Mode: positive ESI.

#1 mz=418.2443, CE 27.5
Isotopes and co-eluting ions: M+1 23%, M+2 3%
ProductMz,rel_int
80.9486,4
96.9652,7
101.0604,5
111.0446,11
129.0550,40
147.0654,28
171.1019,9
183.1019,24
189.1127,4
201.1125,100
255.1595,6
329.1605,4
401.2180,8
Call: Ion formula C20H36NO8+; adduct and structure open. Confidence 1.00. RT 16.9 min.
Peak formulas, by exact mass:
401.2180 C20H33O8+
329.1605 C16H25O7+
255.1595 C14H23O4+
201.1125 C10H17O4+
189.1127 C9H17O4+
183.1019 C10H15O3+
171.1019 C9H15O3+
147.0654 C6H11O4+
129.0550 C6H9O3+
111.0446 C6H7O2+
101.0604 C5H9O2+

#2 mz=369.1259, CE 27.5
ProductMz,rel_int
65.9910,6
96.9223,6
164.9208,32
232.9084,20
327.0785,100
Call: Likely formula C21H21O4P ([M+H]+, ion C21H22O4P+). Confidence 0.97. RT 16.9 min.
Possible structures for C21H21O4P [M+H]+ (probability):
2-Isopropylphenyl diphenyl phosphate, CC(C)c1ccccc1OP(=O)(Oc1ccccc1)Oc1ccccc1 (0.24)
diphenyl (4-propan-2-ylphenyl) phosphate, CC(C)c1ccc(OP(=O)(Oc2ccccc2)Oc2ccccc2)cc1 (0.07)
something else (0.69)
Peak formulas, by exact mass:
327.0785 C18H16O4P+

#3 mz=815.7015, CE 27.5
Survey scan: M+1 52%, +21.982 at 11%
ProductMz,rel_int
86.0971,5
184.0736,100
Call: Fragments are those of a sphingomyelin. Mass fits SM 42:1;O2, C47H95N2O6P, as [M+H]+. RT 16.8 min.
Peak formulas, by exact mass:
184.0736 C5H15NO4P+
86.0971 C5H12N+

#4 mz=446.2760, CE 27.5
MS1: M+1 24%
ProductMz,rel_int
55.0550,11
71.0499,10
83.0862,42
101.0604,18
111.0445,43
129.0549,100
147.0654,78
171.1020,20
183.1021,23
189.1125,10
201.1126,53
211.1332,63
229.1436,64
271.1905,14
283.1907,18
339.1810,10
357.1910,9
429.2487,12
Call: Likely formula C22H36O8 ([M+NH4]+, ion C22H40NO8+). Confidence 0.92. RT 16.9 min.
Possible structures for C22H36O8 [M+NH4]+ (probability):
O=C1CCCCC(=O)OCCCCOC(=O)CCCCC(=O)OCCCCCCO1 (in silico) (0.09)
CC1(C)COC(=O)CCCCC(=O)OCC(C)(C)COC(=O)CCCCC(=O)OC1 (0.04)
O=C1CCCCCCC(=O)OCCCCOC(=O)CCCCC(=O)OCCCCO1 (in silico) (0.03)
something else (0.84)
Peak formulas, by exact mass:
429.2487 C22H37O8+
283.1907 C16H27O4+
229.1436 C12H21O4+
211.1332 C12H19O3+
201.1126 C10H17O4+
189.1125 C9H17O4+
183.1021 C10H15O3+
171.1020 C9H15O3+
147.0654 C6H11O4+
129.0549 C6H9O3+
111.0445 C6H7O2+
101.0604 C5H9O2+
83.0862 C6H11+
71.0499 C4H7O+
55.0550 C4H7+

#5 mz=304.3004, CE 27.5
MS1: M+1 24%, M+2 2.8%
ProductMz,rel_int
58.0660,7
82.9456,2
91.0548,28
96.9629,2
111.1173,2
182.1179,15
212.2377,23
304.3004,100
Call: [M]+ of C21H38N: Benzododecinium, CCCCCCCCCCCC[N+](C)(C)Cc1ccccc1, or an isomer much like it. Class: Benzene and substituted derivatives. Confidence 0.99. RT 16.9 min.
Possible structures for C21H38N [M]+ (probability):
Benzododecinium, CCCCCCCCCCCC[N+](C)(C)Cc1ccccc1 (0.99)
something else (0.01)
Peak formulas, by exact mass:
304.3004 precursor
212.2377 C14H30N+
111.1173 C8H15+
91.0548 C7H7+
58.0660 C3H8N+

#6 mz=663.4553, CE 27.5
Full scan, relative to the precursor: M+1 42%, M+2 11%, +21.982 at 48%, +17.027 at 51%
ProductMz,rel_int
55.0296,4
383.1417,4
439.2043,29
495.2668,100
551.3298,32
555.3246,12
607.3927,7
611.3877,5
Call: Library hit: Tris(2,4-di-tert-butylphenyl)phosphate; C42H63O4P; [M+H]+; CC(C)(C)c1ccc(OP(=O)(Oc2ccc(C(C)(C)C)cc2C(C)(C)C)Oc2ccc(C(C)(C)C)cc2C(C)(C)C)c(C(C)(C)C)c1. RT 16.8 min.
Peak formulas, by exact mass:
607.3927 C38H56O4P+
551.3298 C34H48O4P+
495.2668 C30H40O4P+
439.2043 C26H32O4P+
383.1417 C22H24O4P+

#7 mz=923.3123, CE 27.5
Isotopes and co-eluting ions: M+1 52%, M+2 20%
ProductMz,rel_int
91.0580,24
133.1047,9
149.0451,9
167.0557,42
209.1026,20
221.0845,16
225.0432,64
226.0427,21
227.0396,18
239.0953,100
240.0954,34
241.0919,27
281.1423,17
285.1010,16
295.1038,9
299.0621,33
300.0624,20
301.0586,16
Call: No confident match or formula. RT 16.9 min.

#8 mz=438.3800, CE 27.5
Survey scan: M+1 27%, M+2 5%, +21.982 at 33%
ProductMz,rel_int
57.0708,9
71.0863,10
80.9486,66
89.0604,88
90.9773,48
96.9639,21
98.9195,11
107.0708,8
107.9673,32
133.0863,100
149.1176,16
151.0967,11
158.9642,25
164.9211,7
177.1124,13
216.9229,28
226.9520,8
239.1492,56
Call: Likely formula C23H48O6 ([M+NH4]+, ion C23H52NO6+). Confidence 0.90. RT 16.8 min.
Possible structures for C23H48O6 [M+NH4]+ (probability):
2-[2-[2-[2-(2-tridecoxyethoxy)ethoxy]ethoxy]ethoxy]ethanol, CCCCCCCCCCCCCOCCOCCOCCOCCOCCO (0.30)
CCCCCCCCCCCC(C)OCCOCCOCCOCCOCCO (in silico) (0.07)
something else (0.63)
Peak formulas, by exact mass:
239.1492 C10H23O6+
151.0967 C6H15O4+
149.1176 C7H17O3+
107.0708 C4H11O3+
71.0863 C5H11+
57.0708 C4H9+

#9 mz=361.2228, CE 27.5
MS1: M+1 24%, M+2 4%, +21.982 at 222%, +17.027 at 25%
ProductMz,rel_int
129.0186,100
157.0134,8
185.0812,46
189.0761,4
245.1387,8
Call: [M+H]+ of Tributyl citrate (C18H32O7); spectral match. CCCCOC(=O)CC(O)(CC(=O)OCCCC)C(=O)OCCCC. RT 16.8 min.
Peak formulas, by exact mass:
185.0812 C9H13O4+
157.0134 C6H5O5+
129.0186 C5H5O4+

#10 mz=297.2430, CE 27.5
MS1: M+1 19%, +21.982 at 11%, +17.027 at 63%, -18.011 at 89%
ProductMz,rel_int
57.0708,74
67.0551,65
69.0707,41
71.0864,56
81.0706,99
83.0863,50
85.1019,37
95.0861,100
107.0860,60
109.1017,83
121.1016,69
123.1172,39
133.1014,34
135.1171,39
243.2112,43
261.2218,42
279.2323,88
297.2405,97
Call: Not annotated. RT 16.9 min.

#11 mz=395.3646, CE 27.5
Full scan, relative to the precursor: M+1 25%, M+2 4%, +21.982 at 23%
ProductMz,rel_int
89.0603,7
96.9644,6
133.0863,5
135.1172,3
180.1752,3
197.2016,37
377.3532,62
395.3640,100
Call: Best ion formula, uncertain: C24H47N2O2+. Confidence 0.78. RT 16.9 min.
Peak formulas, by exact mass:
395.3640 precursor
377.3532 C24H45N2O+
197.2016 C12H25N2+
180.1752 C12H22N+
135.1172 C10H15+

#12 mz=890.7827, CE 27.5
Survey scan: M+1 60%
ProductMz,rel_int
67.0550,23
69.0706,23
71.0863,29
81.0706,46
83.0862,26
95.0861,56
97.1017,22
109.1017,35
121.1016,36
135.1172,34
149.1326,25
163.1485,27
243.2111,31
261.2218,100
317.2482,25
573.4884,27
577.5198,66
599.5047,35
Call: Best ion formula, uncertain: C55H104NO7+. RT 16.7 min.
Peak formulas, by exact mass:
577.5198 C37H69O4+
573.4884 C37H65O4+
317.2482 C21H33O2+
261.2218 C18H29O+
243.2111 C18H27+
163.1485 C12H19+
149.1326 C11H17+
135.1172 C10H15+
121.1016 C9H13+
109.1017 C8H13+
97.1017 C7H13+
95.0861 C7H11+
83.0862 C6H11+
81.0706 C6H9+
71.0863 C5H11+
69.0706 C5H9+
67.0550 C5H7+

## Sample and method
Sample origin: Homo sapiens
Acquired on: Thermo Q Exactive Orbitrap
Preparation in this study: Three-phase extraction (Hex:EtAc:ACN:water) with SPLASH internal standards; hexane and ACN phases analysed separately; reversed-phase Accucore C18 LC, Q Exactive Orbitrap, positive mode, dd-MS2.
Extract: acetonitrile phase (polar lipids)
Clinical group: healthy
Material: adipose tissue
Sample: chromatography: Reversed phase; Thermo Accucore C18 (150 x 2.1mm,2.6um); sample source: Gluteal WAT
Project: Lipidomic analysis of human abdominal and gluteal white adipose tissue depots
